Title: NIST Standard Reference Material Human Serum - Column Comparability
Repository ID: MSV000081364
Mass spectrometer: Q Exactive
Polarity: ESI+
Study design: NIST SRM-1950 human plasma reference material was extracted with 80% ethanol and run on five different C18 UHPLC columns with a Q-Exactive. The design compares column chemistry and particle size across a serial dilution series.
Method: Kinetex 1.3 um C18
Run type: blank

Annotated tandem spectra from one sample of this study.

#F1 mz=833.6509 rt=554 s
57.0703 -> I=3
67.0546 -> I=2
71.0730 -> I=8
71.0858 -> I=2
79.0547 -> I=2
81.0698 -> I=6 (C6H9+)
86.0964 -> I=92 (C5H12N+)
95.0854 -> I=7 (C7H11+)
97.1013 -> I=2
146.9817 -> I=100 (C2H5NaO4P+)
184.0730 -> I=23
292.8153 -> I=2
534.8981 -> I=2
610.5900 -> I=2
650.5860 -> I=74
651.5227 -> I=8
651.6028 -> I=6
774.5817 -> I=30 (C44H82NNaO6P+ (loss of C3H9N))
775.5626 -> I=4
833.6462 -> I=10 (C47H91N2NaO6P+ precursor)
What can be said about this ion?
C47H91N2NaO6P+; most likely C47H91N2O6P as [M+Na]+. No structure assigned. (p = 0.97)

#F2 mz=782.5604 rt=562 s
67.0543 -> I=4 (C5H7+)
71.0861 -> I=5 (C5H11+)
81.0699 -> I=4
83.0858 -> I=4
86.0964 -> I=61 (C5H12N+)
91.0573 -> I=8
95.0853 -> I=5 (C7H11+)
121.1010 -> I=4
124.9998 -> I=3
146.9816 -> I=100 (C2H5NaO4P+)
166.8907 -> I=4
184.0732 -> I=99
255.7203 -> I=4
341.9766 -> I=4
599.4891 -> I=10
698.1174 -> I=4
723.4920 -> I=5 (C39H73NaO8P+ (loss of C3H9N))
782.5659 -> I=13 (C42H82NNaO8P+ precursor)
Best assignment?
Ion formula C42H82NNaO8P+; adduct and structure open. (p = 0.95)

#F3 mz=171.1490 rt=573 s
55.0547 -> I=3
59.0607 -> I=4 (C2H7N2+)
59.9501 -> I=2
71.0604 -> I=2
72.0446 -> I=46 (C3H6NO+ (loss of C6H13N))
83.0855 -> I=13 (C6H11+ (loss of C3H8N2O))
89.0709 -> I=82 (C3H9N2O+ (loss of C6H10))
100.1120 -> I=40 (C6H14N+ (loss of C3H5NO))
101.0711 -> I=3
112.0755 -> I=7 (C6H10NO+ (loss of C3H9N))
125.9607 -> I=2
128.1435 -> I=2
130.0610 -> I=8
130.9659 -> I=8
148.9770 -> I=17
171.1491 -> I=100 (C9H19N2O+ precursor)
Identity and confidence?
C9H19N2O+; most likely C9H18N2O as [M+H]+. No structure assigned. (p = 0.92)

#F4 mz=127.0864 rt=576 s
58.0656 -> I=21 (C3H8N+ (loss of C3H3NO))
59.0608 -> I=73 (C2H7N2+ (loss of C4H4O))
60.0447 -> I=13 (C2H6NO+ (loss of C4H5N))
68.0497 -> I=16 (C4H6N+ (loss of C2H5NO))
69.0337 -> I=24 (C4H5O+ (loss of C2H6N2))
69.0701 -> I=9 (C5H9+ (loss of CH2N2O))
70.0654 -> I=3
82.0653 -> I=9 (C5H8N+ (loss of CH3NO))
83.0603 -> I=2
84.0445 -> I=10 (C4H6NO+ (loss of C2H5N))
84.0555 -> I=8
84.0810 -> I=3
85.0397 -> I=26 (C3H5N2O+ (loss of C3H6))
85.0761 -> I=86 (C4H9N2+ (loss of C2H2O))
86.0602 -> I=17 (C4H8NO+ (loss of C2H3N))
86.0793 -> I=3
86.0965 -> I=2
87.0553 -> I=2
91.9269 -> I=2
99.0915 -> I=16 (C5H11N2+ (loss of CO))
100.0755 -> I=2
109.0759 -> I=9 (C6H9N2+ (loss of H2O))
110.0599 -> I=14 (C6H8NO+ (loss of NH3))
114.0556 -> I=2
122.0005 -> I=2
125.0172 -> I=2
127.0866 -> I=100 (C6H11N2O+ precursor)
Which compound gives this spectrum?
C6H11N2O+; most likely C6H10N2O as [M+H]+. No structure assigned. (p = 0.91).
Ranked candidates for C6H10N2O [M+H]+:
2,4-dimethyl-4,5-dihydro-1H-pyrimidin-6-one, CC1=NC(C)CC(=O)N1 (0.45)
2-methyl-1,4,5,6-tetrahydro-1,3-diazepin-7-one, CC1=NCCCC(=O)N1 (0.06)
other (0.49)

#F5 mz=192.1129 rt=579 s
67.0295 -> I=5 (C3H3N2+)
78.9455 -> I=5
82.0649 -> I=5 (C5H8N+)
95.0854 -> I=5 (C7H11+ (loss of C3H3N3O))
105.0696 -> I=5 (C8H9+ (loss of C2H5N3O))
107.0601 -> I=7 (C6H7N2+ (loss of C4H7NO))
109.0758 -> I=10 (C6H9N2+ (loss of C4H5NO))
110.0604 -> I=6 (C6H8NO+ (loss of C4H6N2))
111.0664 -> I=5
123.0919 -> I=6 (C7H11N2+ (loss of C3H3NO))
124.0870 -> I=7 (C6H10N3+ (loss of C4H4O))
133.0646 -> I=23 (C9H9O+ (loss of CH5N3))
133.0759 -> I=21 (C8H9N2+ (loss of C2H5NO))
134.0705 -> I=7
135.0561 -> I=8 (C7H7N2O+ (loss of C3H7N))
137.0950 -> I=6
148.0865 -> I=11 (C8H10N3+ (loss of C2H4O))
149.0820 -> I=11
150.0663 -> I=11 (C7H8N3O+ (loss of C3H6))
150.0773 -> I=8
150.1027 -> I=43 (C8H12N3+ (loss of C2H2O))
151.0867 -> I=26 (C8H11N2O+ (loss of C2H3N))
151.0981 -> I=29 (C9H13NO+•)
152.0819 -> I=10 (C7H10N3O+ (loss of C3H4))
174.1017 -> I=8 (C10H12N3+ (loss of H2O))
176.0816 -> I=13 (C9H10N3O+ (loss of CH4))
178.1244 -> I=6
192.1116 -> I=100 (C10H14N3O+ precursor)
Which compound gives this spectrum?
Ion formula C10H14N3O+; adduct and structure open. (p = 0.98)

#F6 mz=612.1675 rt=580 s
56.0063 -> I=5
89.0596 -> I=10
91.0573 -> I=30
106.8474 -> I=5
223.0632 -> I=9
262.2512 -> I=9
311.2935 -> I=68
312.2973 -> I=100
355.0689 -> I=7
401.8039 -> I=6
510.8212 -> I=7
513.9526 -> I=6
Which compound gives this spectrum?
No confident match or formula.

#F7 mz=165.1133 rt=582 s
59.0608 -> I=13 (C2H7N2+)
66.0342 -> I=4 (C4H4N+ (loss of C4H9N3))
67.0293 -> I=2
82.0650 -> I=2
83.0605 -> I=64 (C4H7N2+ (loss of C4H6N2))
84.0444 -> I=4
84.0636 -> I=2
91.9261 -> I=1
107.0603 -> I=23 (C6H7N2+ (loss of C2H6N2))
115.9638 -> I=3
122.0710 -> I=1
123.0916 -> I=7 (C7H11N2+ (loss of CH2N2))
124.0503 -> I=1
124.0869 -> I=100 (C6H10N3+ (loss of C2H3N))
125.0709 -> I=8
125.0819 -> I=24 (C5H9N4+ (loss of C3H4))
147.0916 -> I=4
148.0868 -> I=54 (C8H10N3+ (loss of NH3))
149.0708 -> I=4
149.0819 -> I=5 (C7H9N4+ (loss of CH4))
165.1133 -> I=75 (C8H13N4+ precursor)
Annotation?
Ion formula C8H13N4+; adduct and structure open. (p = 1.00)

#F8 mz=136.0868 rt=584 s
54.0343 -> I=1
68.0497 -> I=2 (C4H6N+ (loss of C3H4N2))
69.0449 -> I=1
85.0816 -> I=1
91.0544 -> I=1
91.9257 -> I=1
94.0651 -> I=4 (C6H8N+ (loss of CH2N2))
95.0604 -> I=15 (C5H7N2+ (loss of C2H3N))
96.0443 -> I=4
96.0554 -> I=1
96.0681 -> I=8
96.0804 -> I=2 (C6H10N+ (loss of CN2))
108.0808 -> I=1
109.0760 -> I=42 (C6H9N2+ (loss of HCN))
110.0793 -> I=1
119.0602 -> I=10 (C7H7N2+ (loss of NH3))
136.0867 -> I=100 (C7H10N3+ precursor)
What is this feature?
Ion formula C7H10N3+; adduct and structure open. (p = 1.00)

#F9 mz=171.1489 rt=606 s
52.0335 -> I=2
54.9512 -> I=2
55.0546 -> I=4 (C4H7+)
59.0608 -> I=11 (C2H7N2+)
60.0446 -> I=2
62.9822 -> I=8
70.0656 -> I=4 (C4H8N+)
71.0607 -> I=2
72.0446 -> I=52 (C3H6NO+ (loss of C6H13N))
72.0807 -> I=3
83.0855 -> I=16 (C6H11+ (loss of C3H8N2O))
89.0709 -> I=76 (C3H9N2O+ (loss of C6H10))
91.9252 -> I=3
100.1120 -> I=49 (C6H14N+ (loss of C3H5NO))
105.0984 -> I=2
107.9994 -> I=2
111.0920 -> I=2
112.0759 -> I=9 (C6H10NO+ (loss of C3H9N))
128.1432 -> I=4 (C8H18N+ (loss of HNCO))
129.1019 -> I=5 (C6H13N2O+ (loss of C3H6))
130.0609 -> I=15
171.1490 -> I=100 (C9H19N2O+ precursor)
What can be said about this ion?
C9H19N2O+; most likely C9H18N2O as [M+H]+. No structure assigned. (p = 0.93)

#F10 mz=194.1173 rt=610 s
58.0655 -> I=15 (C3H8N+)
89.0597 -> I=8
107.0491 -> I=3 (C7H7O+ (loss of C4H9NO))
109.0758 -> I=1
110.0713 -> I=1
111.0914 -> I=1
124.0867 -> I=1
133.0856 -> I=1
134.0709 -> I=1
135.0439 -> I=56 (C8H7O2+ (loss of C3H9N))
135.0915 -> I=2
136.0474 -> I=2
136.0867 -> I=2
151.0973 -> I=1
152.0816 -> I=3
152.0927 -> I=1
152.1181 -> I=2
153.0772 -> I=1
194.1172 -> I=100 (C11H16NO2+ precursor)
Identity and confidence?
Ion formula C11H16NO2+; adduct and structure open. (p = 1.00).
Ranked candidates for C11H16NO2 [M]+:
(4-carboxyphenyl)methyl-trimethylazanium, C[N+](C)(C)Cc1ccc(C(=O)O)cc1 (0.34)
other (0.66)

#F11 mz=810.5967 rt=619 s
86.0964 -> I=24 (C5H12N+)
124.9997 -> I=6 (C2H6O4P+)
137.0296 -> I=3
146.9819 -> I=30
184.0734 -> I=100 (C5H15NO4P+)
295.8666 -> I=3
354.3436 -> I=4
627.5354 -> I=4
727.2712 -> I=3
Identity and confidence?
C46H85NO8P+; most likely C46H84NO8P as [M+H]+. No structure assigned. (p = 0.91)

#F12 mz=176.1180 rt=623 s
107.9666 -> I=9
109.0758 -> I=3 (C6H9N2+ (loss of C4H5N))
133.0748 -> I=3 (C8H9N2+ (loss of C2H5N))
134.0710 -> I=15 (C7H8N3+ (loss of C3H6))
135.0551 -> I=4
135.0659 -> I=4
135.0913 -> I=10 (C8H11N2+ (loss of C2H3N))
136.0866 -> I=10 (C7H10N3+ (loss of C3H4))
136.0992 -> I=4 (C8H12N2+•)
137.0941 -> I=4 (C7H11N3+•)
148.0867 -> I=5 (C8H10N3+ (loss of C2H4))
149.1071 -> I=2 (C9H13N2+ (loss of HCN))
158.0716 -> I=7
159.0661 -> I=3
159.0913 -> I=5 (C10H11N2+ (loss of NH3))
176.1180 -> I=100 (C10H14N3+ precursor)
Best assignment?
Ion formula C10H14N3+; adduct and structure open. (p = 0.99)

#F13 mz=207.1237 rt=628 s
59.0608 -> I=5 (C2H7N2+)
73.0648 -> I=4 (C4H9O+)
83.0604 -> I=19 (C4H7N2+)
84.0446 -> I=4
84.0565 -> I=3
107.0599 -> I=4
115.9641 -> I=38
121.0753 -> I=3
124.0865 -> I=30 (C6H10N3+ (loss of C4H5NO))
125.0712 -> I=3
125.0819 -> I=3
133.9744 -> I=15
148.0871 -> I=28 (C8H10N3+ (loss of C2H5NO))
149.0598 -> I=4
149.0709 -> I=10 (C8H9N2O+ (loss of C2H6N2))
165.1135 -> I=100 (C8H13N4+ (loss of C2H2O))
166.0973 -> I=25 (C8H12N3O+ (loss of C2H3N))
166.1176 -> I=5
190.0977 -> I=15 (C10H12N3O+ (loss of NH3))
207.1255 -> I=26 (C10H15N4O+ precursor)
What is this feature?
Ion formula C10H15N4O+; adduct and structure open. (p = 0.95)

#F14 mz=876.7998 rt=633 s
55.0547 -> I=15 (C4H7+)
57.0703 -> I=25 (C4H9+)
67.0546 -> I=23 (C5H7+)
69.0701 -> I=28 (C5H9+)
71.0859 -> I=17 (C5H11+)
79.0544 -> I=4
81.0700 -> I=37 (C6H9+)
83.0857 -> I=29 (C6H11+)
85.1014 -> I=12 (C6H13+)
93.0698 -> I=8 (C7H9+)
95.0854 -> I=49 (C7H11+)
97.1012 -> I=25 (C7H13+)
107.0855 -> I=10 (C8H11+)
109.1010 -> I=31 (C8H13+)
111.1168 -> I=9 (C8H15+)
121.1010 -> I=20 (C9H13+)
123.1167 -> I=11 (C9H15+)
135.1164 -> I=17 (C10H15+)
149.1323 -> I=7 (C11H17+)
239.2372 -> I=4
265.2530 -> I=13 (C18H33O+)
447.3445 -> I=4
576.5042 -> I=4
577.5187 -> I=100 (C37H69O4+)
578.5236 -> I=19
602.5201 -> I=7
603.5338 -> I=49 (C39H71O4+)
604.5381 -> I=10
What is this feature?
[M+NH4]+ of TG 52:2, C55H102O6 (rule-based lipid annotation).

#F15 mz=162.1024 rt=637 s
94.0647 -> I=2 (C6H8N+ (loss of C3H4N2))
121.0759 -> I=3 (C7H9N2+ (loss of C2H3N))
122.0711 -> I=9 (C6H8N3+ (loss of C3H4))
122.0840 -> I=3 (C7H10N2+•)
123.0790 -> I=4 (C6H9N3+•)
135.0913 -> I=2 (C8H11N2+ (loss of HCN))
140.0815 -> I=3
162.1025 -> I=100 (C9H12N3+ precursor)
Annotation?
Ion formula C9H12N3+; adduct and structure open. (p = 1.00)

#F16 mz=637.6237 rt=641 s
52.9770 -> I=3
72.9087 -> I=3
93.0112 -> I=3
100.1120 -> I=100 (C6H14N+)
117.1385 -> I=14 (C6H17N2+)
190.0528 -> I=3
200.0299 -> I=3
338.3414 -> I=15 (C22H44NO+)
355.3683 -> I=48 (C22H47N2O+)
364.3573 -> I=23 (C24H46NO+)
381.3829 -> I=62 (C24H49N2O+)
382.3853 -> I=7
436.1897 -> I=4
506.4354 -> I=4
619.6116 -> I=60 (C40H79N2O2+ (loss of H2O))
620.6147 -> I=7
Annotation?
C40H81N2O3+; most likely C40H80N2O3 as [M+H]+. No structure assigned. Class: Fatty Acyls. (p = 0.98)

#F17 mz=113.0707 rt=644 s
59.0608 -> I=4 (C2H7N2+ (loss of C3H2O))
60.0447 -> I=1
69.0450 -> I=47 (C3H5N2+ (loss of C2H4O))
70.0653 -> I=2 (C4H8N+ (loss of HNCO))
71.0606 -> I=1
72.0809 -> I=4
83.0605 -> I=1
89.0017 -> I=1
96.0807 -> I=2
98.0072 -> I=2
113.0708 -> I=100 (C5H9N2O+ precursor)
Identity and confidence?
C5H9N2O+; most likely C5H8N2O as [M+H]+. No structure assigned. Class: Azoles. (p = 0.96).
Ranked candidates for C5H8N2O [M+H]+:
OCCn1ccnc1 (0.42)
other (0.58)

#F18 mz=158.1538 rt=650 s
57.0703 -> I=8 (C4H9+)
71.0949 -> I=1
75.0598 -> I=1
90.9766 -> I=29
99.0550 -> I=1
102.0912 -> I=38 (C5H12NO+ (loss of C4H8))
103.0947 -> I=1
116.1074 -> I=1
121.9657 -> I=1
158.1539 -> I=100 (C9H20NO+ precursor)
Annotation?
C9H20NO+; most likely C9H19NO as [M+H]+. No structure assigned. (p = 0.99).
Ranked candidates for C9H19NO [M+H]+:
3-methyl-N-(2-methylpropyl)butanamide, CC(C)CNC(=O)CC(C)C (0.04)
N,N-dibutylformamide, CCCCN(C=O)CCCC (0.04)
N-(2-methylpropyl)pentanamide, CCCCC(=O)NCC(C)C (0.04)
other (0.88)

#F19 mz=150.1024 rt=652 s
68.0497 -> I=5 (C4H6N+ (loss of C4H6N2))
108.0557 -> I=4 (C5H6N3+ (loss of C3H6))
109.0758 -> I=21 (C6H9N2+ (loss of C2H3N))
110.0599 -> I=4
110.0836 -> I=13
123.0916 -> I=4 (C7H11N2+ (loss of HCN))
133.0759 -> I=20 (C8H9N2+ (loss of NH3))
134.0711 -> I=3 (C7H8N3+ (loss of CH4))
145.1815 -> I=3
150.1023 -> I=100 (C8H12N3+ precursor)
What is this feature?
Ion formula C8H12N3+; adduct and structure open. (p = 1.00)

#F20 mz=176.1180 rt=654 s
120.9256 -> I=7
134.0709 -> I=10 (C7H8N3+ (loss of C3H6))
135.0916 -> I=7 (C8H11N2+ (loss of C2H3N))
176.1182 -> I=100 (C10H14N3+ precursor)
Which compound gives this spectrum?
Ion formula C10H14N3+; adduct and structure open. (p = 0.99)
